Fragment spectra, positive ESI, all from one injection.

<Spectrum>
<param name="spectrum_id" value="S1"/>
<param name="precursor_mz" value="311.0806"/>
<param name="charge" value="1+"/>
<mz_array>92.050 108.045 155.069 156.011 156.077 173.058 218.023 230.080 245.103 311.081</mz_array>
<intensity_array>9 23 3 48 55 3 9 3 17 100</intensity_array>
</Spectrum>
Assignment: Sulfadimethoxine, C12H14N4O4S, [M+H]+, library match (level 2). SMILES c1(S(=O)(=O)Nc2cc(OC)nc(OC)n2)ccc(N)cc1. RT 3.7 min.
Peaks: 92.050 = C6H6N+; 108.045 = C6H6NO+; 156.011 = C6H6NO2S+; 156.077 = C6H10N3O2+; 218.023 = C6H8N3O4S+; 245.103 = C12H13N4O2+; 311.081 = precursor

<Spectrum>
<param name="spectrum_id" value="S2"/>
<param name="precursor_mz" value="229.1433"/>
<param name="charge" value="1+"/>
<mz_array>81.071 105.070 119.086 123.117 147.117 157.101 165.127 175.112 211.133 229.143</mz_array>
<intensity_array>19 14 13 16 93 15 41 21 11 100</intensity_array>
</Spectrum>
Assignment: Tentative: FA 12:2;O2 (C12H20O4, [M+H]+). Only the carbons, unsaturation and extra oxygens of the chain are known. RT 3.8 min.
Peaks: 81.071 = C6H9+; 105.070 = C8H9+; 119.086 = C9H11+; 123.117 = C9H15+; 147.117 = C11H15+; 157.101 = C12H13+; 165.127 = C11H17O+; 175.112 = C12H15O+; 229.143 = precursor

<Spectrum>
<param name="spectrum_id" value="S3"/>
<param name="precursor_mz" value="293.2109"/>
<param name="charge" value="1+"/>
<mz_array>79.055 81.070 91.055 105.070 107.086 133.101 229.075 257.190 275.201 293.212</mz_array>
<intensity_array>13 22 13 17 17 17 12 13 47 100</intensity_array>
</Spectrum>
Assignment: The ion is C18H29O3+. Likely class: Fatty Acyls. Confidence 1.00. RT 3.8 min.
Peaks: 79.055 = C6H7+; 81.070 = C6H9+; 91.055 = C7H7+; 105.070 = C8H9+; 107.086 = C8H11+; 257.190 = C18H25O+; 275.201 = C18H27O2+; 293.212 = precursor

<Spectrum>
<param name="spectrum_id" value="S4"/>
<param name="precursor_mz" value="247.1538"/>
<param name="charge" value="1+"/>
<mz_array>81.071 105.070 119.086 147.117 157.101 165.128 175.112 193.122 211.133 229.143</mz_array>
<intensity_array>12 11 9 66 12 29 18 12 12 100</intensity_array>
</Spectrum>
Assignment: C12H23O5+; most likely C12H22O5 as [M+H]+. No structure assigned. Confidence 1.00. RT 3.7 min.
Peaks: 81.071 = C6H9+; 105.070 = C8H9+; 119.086 = C9H11+; 147.117 = C11H15+; 157.101 = C12H13+; 165.128 = C11H17O+; 175.112 = C12H15O+; 193.122 = C12H17O2+; 211.133 = C12H19O3+; 229.143 = C12H21O4+
Structure candidates for C12H22O5 [M+H]+, most likely first: 3-hydroxydodecanedioic acid, O=C(O)CCCCCCCCC(O)CC(=O)O, p=0.43; 6-hydroxydodecanedioic acid, O=C(O)CCCCCC(O)CCCCC(=O)O, p=0.08; 5-hydroxydodecanedioic acid, O=C(O)CCCCCCC(O)CCCC(=O)O, p=0.05; not listed, p=0.44

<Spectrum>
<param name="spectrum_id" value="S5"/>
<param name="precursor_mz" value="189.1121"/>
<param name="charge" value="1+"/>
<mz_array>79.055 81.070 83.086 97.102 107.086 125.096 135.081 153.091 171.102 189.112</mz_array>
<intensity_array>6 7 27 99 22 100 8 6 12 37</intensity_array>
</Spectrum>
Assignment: Neutral formula C9H16O4 ([M+H]+); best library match Azelaic acid, SMILES O=C(O)CCCCCCCC(=O)O. RT 3.6 min.
Peaks: 79.055 = C6H7+; 81.070 = C6H9+; 83.086 = C6H11+; 97.102 = C7H13+; 107.086 = C8H11+; 125.096 = C8H13O+; 135.081 = C9H11O+; 153.091 = C9H13O2+; 171.102 = C9H15O3+; 189.112 = precursor

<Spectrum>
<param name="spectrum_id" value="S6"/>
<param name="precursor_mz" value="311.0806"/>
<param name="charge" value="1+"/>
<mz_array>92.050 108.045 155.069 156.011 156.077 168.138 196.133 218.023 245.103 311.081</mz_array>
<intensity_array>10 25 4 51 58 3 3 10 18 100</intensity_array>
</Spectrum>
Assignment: [M+H]+, C12H14N4O4S, COc1cc(NS(=O)(=O)c2ccc(N)cc2)nc(OC)n1, Sulfadimethoxine [level 2]. Class: Benzenoids / Benzene and substituted derivatives. RT 3.9 min.
Peaks: 92.050 = C6H6N+; 108.045 = C6H6NO+; 156.011 = C6H6NO2S+; 156.077 = C6H10N3O2+; 218.023 = C6H8N3O4S+; 245.103 = C12H13N4O2+; 311.081 = precursor

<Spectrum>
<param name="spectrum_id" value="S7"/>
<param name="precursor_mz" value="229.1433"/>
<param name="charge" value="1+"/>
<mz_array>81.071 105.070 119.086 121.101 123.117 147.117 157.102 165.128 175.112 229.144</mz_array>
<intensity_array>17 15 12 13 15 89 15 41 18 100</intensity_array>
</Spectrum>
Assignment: C12H20O4, [M+H]+: FA 12:2;O2 or an isomer (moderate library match). RT 3.9 min.
Peaks: 81.071 = C6H9+; 105.070 = C8H9+; 119.086 = C9H11+; 123.117 = C9H15+; 147.117 = C11H15+; 157.102 = C12H13+; 165.128 = C11H17O+; 175.112 = C12H15O+; 229.144 = precursor

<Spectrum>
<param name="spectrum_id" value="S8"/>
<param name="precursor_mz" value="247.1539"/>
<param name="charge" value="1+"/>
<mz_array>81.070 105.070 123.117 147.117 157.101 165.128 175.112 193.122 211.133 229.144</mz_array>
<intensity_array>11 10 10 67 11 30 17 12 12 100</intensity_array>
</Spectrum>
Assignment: C12H23O5+; most likely C12H22O5 as [M+H]+. No structure assigned. Confidence 1.00. RT 3.6 min.
Peaks: 81.070 = C6H9+; 105.070 = C8H9+; 123.117 = C9H15+; 147.117 = C11H15+; 157.101 = C12H13+; 165.128 = C11H17O+; 175.112 = C12H15O+; 193.122 = C12H17O2+; 211.133 = C12H19O3+; 229.144 = C12H21O4+
Structure candidates for C12H22O5 [M+H]+, most likely first: 3-hydroxydodecanedioic acid, O=C(O)CCCCCCCCC(O)CC(=O)O, p=0.43; 6-hydroxydodecanedioic acid, O=C(O)CCCCCC(O)CCCCC(=O)O, p=0.08; 5-hydroxydodecanedioic acid, O=C(O)CCCCCCC(O)CCCC(=O)O, p=0.05; not listed, p=0.44

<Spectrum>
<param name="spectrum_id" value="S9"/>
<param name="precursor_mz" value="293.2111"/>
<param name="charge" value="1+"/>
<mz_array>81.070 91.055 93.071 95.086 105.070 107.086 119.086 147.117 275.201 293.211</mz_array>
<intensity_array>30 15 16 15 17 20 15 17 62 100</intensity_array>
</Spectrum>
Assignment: The ion is C18H29O3+. Confidence 1.00. RT 3.9 min.
Peaks: 81.070 = C6H9+; 91.055 = C7H7+; 93.071 = C7H9+; 95.086 = C7H11+; 105.070 = C8H9+; 107.086 = C8H11+; 119.086 = C9H11+; 147.117 = C11H15+; 275.201 = C18H27O2+; 293.211 = precursor

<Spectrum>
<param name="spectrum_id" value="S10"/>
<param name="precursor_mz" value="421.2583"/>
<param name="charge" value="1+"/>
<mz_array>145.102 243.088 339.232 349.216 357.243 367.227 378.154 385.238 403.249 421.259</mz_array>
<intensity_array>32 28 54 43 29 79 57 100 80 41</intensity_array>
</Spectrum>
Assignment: The ion is C24H37O6+. Likely class: Steroids and steroid derivatives. Confidence 0.99. RT 3.9 min.
Peaks: 145.102 = C11H13+; 243.088 = C11H15O6+; 339.232 = C23H31O2+; 349.216 = C24H29O2+; 357.243 = C23H33O3+; 367.227 = C24H31O3+; 385.238 = C24H33O4+; 403.249 = C24H35O5+; 421.259 = precursor

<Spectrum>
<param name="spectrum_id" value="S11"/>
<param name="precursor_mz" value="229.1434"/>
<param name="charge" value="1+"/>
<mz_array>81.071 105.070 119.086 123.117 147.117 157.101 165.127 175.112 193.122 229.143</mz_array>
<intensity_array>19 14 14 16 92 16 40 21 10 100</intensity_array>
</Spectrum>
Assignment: [M+H]+ of C12H20O4. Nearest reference: FA 12:2;O2; the fit is partial. (fatty acid) May be an in-source fragment of S8. RT 3.6 min.
Peaks: 81.071 = C6H9+; 105.070 = C8H9+; 119.086 = C9H11+; 123.117 = C9H15+; 147.117 = C11H15+; 157.101 = C12H13+; 165.127 = C11H17O+; 175.112 = C12H15O+; 193.122 = C12H17O2+; 229.143 = precursor

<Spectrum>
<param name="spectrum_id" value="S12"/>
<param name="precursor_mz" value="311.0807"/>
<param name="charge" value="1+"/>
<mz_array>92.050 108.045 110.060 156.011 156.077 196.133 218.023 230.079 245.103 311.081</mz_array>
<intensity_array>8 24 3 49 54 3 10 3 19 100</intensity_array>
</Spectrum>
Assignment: [M+H]+, C12H14N4O4S, COc1cc(NS(=O)(=O)c2ccc(N)cc2)nc(OC)n1, Sulfadimethoxine [level 2]. Class: Benzenoids > Benzene and substituted derivatives. RT 3.6 min.
Peaks: 92.050 = C6H6N+; 108.045 = C6H6NO+; 110.060 = C6H8NO+; 156.011 = C6H6NO2S+; 156.077 = C6H10N3O2+; 218.023 = C6H8N3O4S+; 245.103 = C12H13N4O2+; 311.081 = precursor

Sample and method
Source: Mus musculus
Mass spectrometer: Q Exactive
Time: day 33
Treatment: iron-supplemented diet (0.6% Fe)
Health: healthy
Method: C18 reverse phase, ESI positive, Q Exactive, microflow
Material: feces
Extract: methanol-water (4:1)
Study: 09182020 Mouse diet study microflow
